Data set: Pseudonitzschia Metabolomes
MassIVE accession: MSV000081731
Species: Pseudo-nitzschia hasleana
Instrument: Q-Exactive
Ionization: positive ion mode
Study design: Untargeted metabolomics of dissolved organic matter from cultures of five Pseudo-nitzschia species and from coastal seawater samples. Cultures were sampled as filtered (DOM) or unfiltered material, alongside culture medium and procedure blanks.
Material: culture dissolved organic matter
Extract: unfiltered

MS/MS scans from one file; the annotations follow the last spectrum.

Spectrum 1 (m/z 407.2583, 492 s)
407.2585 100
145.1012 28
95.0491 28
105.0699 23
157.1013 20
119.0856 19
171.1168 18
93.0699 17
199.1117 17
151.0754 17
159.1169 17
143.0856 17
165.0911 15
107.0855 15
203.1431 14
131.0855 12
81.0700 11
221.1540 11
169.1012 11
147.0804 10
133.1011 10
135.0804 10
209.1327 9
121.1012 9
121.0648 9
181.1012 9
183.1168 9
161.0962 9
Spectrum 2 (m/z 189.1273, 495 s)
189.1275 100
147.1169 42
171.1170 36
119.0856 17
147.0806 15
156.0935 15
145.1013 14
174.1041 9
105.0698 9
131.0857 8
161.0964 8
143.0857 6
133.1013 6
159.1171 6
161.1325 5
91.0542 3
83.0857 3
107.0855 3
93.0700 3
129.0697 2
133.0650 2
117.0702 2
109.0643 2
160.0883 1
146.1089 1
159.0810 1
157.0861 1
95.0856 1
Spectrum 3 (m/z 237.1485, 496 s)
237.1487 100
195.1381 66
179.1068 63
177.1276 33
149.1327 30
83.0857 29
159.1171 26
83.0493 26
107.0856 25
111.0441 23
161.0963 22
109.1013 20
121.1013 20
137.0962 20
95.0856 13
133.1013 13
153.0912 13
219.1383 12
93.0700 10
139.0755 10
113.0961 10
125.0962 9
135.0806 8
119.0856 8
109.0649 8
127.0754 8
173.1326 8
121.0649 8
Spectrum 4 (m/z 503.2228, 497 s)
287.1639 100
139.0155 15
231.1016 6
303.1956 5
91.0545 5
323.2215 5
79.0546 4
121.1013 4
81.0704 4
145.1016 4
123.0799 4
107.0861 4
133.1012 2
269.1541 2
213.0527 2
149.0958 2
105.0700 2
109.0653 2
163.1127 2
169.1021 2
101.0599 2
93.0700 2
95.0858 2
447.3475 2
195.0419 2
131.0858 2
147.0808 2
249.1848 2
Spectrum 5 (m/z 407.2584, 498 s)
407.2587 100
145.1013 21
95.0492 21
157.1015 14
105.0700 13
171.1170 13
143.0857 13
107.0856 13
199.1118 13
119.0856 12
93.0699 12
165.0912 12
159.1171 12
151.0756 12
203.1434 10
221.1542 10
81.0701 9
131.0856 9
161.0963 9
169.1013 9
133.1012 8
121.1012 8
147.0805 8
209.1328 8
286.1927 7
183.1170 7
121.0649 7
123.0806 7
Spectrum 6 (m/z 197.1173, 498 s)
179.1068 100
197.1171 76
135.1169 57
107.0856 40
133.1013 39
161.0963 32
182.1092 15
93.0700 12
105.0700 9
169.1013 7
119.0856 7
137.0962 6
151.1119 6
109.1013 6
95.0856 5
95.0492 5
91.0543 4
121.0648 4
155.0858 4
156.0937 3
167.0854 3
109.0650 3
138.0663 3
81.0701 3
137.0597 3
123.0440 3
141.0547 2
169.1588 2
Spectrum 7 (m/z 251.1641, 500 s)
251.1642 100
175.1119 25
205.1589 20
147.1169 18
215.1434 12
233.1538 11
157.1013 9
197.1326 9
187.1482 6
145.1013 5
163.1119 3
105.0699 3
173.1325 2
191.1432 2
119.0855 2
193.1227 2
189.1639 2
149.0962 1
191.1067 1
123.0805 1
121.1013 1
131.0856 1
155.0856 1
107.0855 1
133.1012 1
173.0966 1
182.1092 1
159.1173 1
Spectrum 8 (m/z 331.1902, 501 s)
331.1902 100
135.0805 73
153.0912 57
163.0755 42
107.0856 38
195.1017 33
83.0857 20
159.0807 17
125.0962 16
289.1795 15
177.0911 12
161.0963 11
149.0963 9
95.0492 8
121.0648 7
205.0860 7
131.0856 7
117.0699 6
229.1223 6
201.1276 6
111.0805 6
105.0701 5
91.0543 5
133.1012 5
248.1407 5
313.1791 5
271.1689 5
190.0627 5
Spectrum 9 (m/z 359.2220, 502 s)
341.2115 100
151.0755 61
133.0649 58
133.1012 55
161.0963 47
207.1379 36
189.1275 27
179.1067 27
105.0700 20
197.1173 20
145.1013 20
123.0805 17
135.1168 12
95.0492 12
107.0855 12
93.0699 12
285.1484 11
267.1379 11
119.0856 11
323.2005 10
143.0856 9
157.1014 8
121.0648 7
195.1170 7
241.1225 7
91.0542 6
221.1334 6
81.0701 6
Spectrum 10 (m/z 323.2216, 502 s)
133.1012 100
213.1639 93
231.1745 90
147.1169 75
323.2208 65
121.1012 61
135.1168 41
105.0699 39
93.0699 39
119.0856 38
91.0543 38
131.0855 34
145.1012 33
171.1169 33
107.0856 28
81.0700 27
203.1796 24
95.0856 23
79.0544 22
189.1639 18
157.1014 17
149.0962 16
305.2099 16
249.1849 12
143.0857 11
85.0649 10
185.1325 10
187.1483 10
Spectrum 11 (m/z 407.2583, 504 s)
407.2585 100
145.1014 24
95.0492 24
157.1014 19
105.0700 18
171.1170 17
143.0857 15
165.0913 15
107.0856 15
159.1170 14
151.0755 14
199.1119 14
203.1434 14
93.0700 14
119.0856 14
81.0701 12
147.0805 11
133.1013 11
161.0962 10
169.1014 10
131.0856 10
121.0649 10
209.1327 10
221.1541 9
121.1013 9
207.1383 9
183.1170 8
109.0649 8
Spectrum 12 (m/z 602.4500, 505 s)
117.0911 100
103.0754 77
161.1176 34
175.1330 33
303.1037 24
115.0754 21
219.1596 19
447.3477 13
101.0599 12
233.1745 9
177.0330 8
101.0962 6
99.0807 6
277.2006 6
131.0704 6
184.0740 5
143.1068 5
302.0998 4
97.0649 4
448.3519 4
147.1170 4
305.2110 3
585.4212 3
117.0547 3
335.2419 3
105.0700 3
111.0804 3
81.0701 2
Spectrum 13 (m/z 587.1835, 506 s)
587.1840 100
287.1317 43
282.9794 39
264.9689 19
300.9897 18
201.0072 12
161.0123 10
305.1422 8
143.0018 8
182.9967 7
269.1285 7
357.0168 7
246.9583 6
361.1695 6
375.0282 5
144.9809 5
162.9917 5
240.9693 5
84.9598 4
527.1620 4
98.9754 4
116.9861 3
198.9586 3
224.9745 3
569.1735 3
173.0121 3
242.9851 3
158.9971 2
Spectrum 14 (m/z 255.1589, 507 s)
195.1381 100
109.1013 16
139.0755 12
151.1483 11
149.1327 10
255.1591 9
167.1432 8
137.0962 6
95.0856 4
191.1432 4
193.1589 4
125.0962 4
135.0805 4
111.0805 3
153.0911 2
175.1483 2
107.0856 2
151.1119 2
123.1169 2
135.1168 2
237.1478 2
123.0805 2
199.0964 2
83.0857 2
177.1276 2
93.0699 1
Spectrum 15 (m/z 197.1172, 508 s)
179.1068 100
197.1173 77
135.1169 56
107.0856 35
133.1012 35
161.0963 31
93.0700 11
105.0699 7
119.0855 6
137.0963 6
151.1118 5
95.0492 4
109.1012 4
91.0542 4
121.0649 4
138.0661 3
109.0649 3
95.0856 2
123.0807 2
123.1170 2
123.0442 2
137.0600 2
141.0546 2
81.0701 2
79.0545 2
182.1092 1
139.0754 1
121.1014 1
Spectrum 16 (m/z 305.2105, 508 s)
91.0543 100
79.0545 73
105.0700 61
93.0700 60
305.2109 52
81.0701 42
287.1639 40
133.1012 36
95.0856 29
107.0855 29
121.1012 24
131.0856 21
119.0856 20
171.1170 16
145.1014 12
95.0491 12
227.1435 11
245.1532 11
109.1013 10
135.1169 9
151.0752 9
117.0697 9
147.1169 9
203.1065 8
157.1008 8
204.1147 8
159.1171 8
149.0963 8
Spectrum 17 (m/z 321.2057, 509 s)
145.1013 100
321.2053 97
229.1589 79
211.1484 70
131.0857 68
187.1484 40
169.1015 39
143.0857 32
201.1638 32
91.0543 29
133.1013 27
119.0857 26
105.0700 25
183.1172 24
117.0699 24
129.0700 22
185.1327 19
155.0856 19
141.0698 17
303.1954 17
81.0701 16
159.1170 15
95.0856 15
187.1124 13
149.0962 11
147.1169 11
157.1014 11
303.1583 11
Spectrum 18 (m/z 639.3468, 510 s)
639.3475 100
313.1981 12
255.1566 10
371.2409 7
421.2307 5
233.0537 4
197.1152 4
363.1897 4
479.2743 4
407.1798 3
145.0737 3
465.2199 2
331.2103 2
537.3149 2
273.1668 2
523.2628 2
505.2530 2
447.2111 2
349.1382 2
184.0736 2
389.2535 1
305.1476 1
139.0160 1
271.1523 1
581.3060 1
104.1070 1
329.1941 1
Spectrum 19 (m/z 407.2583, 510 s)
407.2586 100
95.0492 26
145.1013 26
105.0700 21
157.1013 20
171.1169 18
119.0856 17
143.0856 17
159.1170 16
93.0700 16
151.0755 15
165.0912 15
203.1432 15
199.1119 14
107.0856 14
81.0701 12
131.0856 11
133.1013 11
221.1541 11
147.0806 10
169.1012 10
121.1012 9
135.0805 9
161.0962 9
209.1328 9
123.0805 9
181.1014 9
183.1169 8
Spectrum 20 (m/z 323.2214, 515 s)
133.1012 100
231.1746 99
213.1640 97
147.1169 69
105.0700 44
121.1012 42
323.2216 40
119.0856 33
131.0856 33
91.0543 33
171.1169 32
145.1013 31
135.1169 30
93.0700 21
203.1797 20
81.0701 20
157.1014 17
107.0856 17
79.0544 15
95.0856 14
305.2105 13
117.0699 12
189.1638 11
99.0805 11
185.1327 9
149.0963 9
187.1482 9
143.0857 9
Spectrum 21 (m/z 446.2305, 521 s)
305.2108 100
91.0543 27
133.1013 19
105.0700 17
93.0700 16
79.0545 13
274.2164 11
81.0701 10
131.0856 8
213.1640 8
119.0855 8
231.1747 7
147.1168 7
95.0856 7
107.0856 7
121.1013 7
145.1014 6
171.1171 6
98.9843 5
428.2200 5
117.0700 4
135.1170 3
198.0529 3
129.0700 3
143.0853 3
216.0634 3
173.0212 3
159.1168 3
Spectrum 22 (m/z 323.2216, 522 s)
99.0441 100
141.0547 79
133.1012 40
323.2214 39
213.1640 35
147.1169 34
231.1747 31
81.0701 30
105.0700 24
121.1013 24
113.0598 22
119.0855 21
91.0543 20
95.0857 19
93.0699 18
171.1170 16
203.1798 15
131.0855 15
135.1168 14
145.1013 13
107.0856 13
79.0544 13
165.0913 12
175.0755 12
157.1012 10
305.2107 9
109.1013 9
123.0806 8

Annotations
1 (407.2583): Best ion formula, uncertain: C27H35O3+.
2 (189.1273): The ion is C13H17O+.
3 (237.1485): Fragments: 195.1381 C12H19O2+, 179.1068 C11H15O2+, 177.1276 C12H17O+. Ion C14H21O3+, likely [M+H]+ of C14H20O3; structure open. (p = 0.78)
4 (503.2228): Unknown.
5 (407.2584): Best ion formula, uncertain: C27H35O3+. (p = 0.84)
6 (197.1173): The precursor loses H2O (water) to 179.1068, H4O2 (two waters) to 161.0963. Level 2: Loliolide | C11H16O3 | [M+H]+ | C1=C2C(C)(C)CC(O)CC2(C)OC1=O. Belongs to Benzofurans. May be an in-source fragment of 9.
7 (251.1641): Ion C15H23O3+, likely [M+H]+ of C15H22O3; structure open. (p = 0.93)
8 (331.1902): The ion is C20H27O4+.
9 (359.2220): The ion is C22H31O4+.
10 (323.2216): Fragments: 213.1639 C16H21+, 133.1012 C10H13+. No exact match. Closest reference: Dihydrotestosterone, CC12CCC3C(CCC4CC(=O)CCC43C)C1CCC2O ([M+H]+ 291.2319), shifted by +31.9898 (+O2). Ion C19H31O4+, neutral C19H30O4. Treat the relationship as a lead only.
11 (407.2583): Best ion formula, uncertain: C27H35O3+.
12 (602.4500): Ion C29H64NO11+, likely [M+NH4]+ of C29H60O11; structure open.
13 (587.1835): No annotation.
14 (255.1589): The ion is C14H23O4+.
15 (197.1172): Losses: H2O (water) to 179.1068. Level 2: Loliolide | C11H16O3 | [M+H]+ | CC1(C)CC(O)CC2(C)OC(=O)C=C12
16 (305.2105): Fragments: 133.1012 C10H13+, 105.0700 C8H9+, 93.0700 C7H9+, 91.0543 C7H7+, 81.0701 C6H9+, 79.0545 C6H7+. The ion is C19H29O3+. (p = 0.99)
17 (321.2057): Main product ions: 229.1589 C16H21O+, 211.1484 C16H19+, 187.1484 C14H19+, 169.1015 C13H13+, 145.1013 C11H13+, 131.0857 C10H11+. Ion C19H29O4+, likely [M+H]+ of C19H28O4; structure open. (p = 0.80)
18 (639.3468): No annotation.
19 (407.2583): Peaks explained: 171.1169 C13H15+, 157.1013 C12H13+, 145.1013 C11H13+, 119.0856 C9H11+, 105.0700 C8H9+, 95.0492 C6H7O+. Best ion formula, uncertain: C27H35O3+. (p = 0.84)
20 (323.2214): Fragments: 231.1746 C16H23O+, 213.1640 C16H21+, 147.1169 C11H15+, 133.1012 C10H13+. The ion is C19H31O4+. (p = 1.00)
21 (446.2305): Main product ions: 305.2108 C19H29O3+, 133.1013 C10H13+, 91.0543 C7H7+. lysophosphatidylethanolamine; LPE 16:4; C21H36NO7P; [M+H]+.
22 (323.2216): Assigned ions: 141.0547 C7H9O3+, 99.0441 C5H7O2+. The ion is C19H31O4+. (p = 0.98)
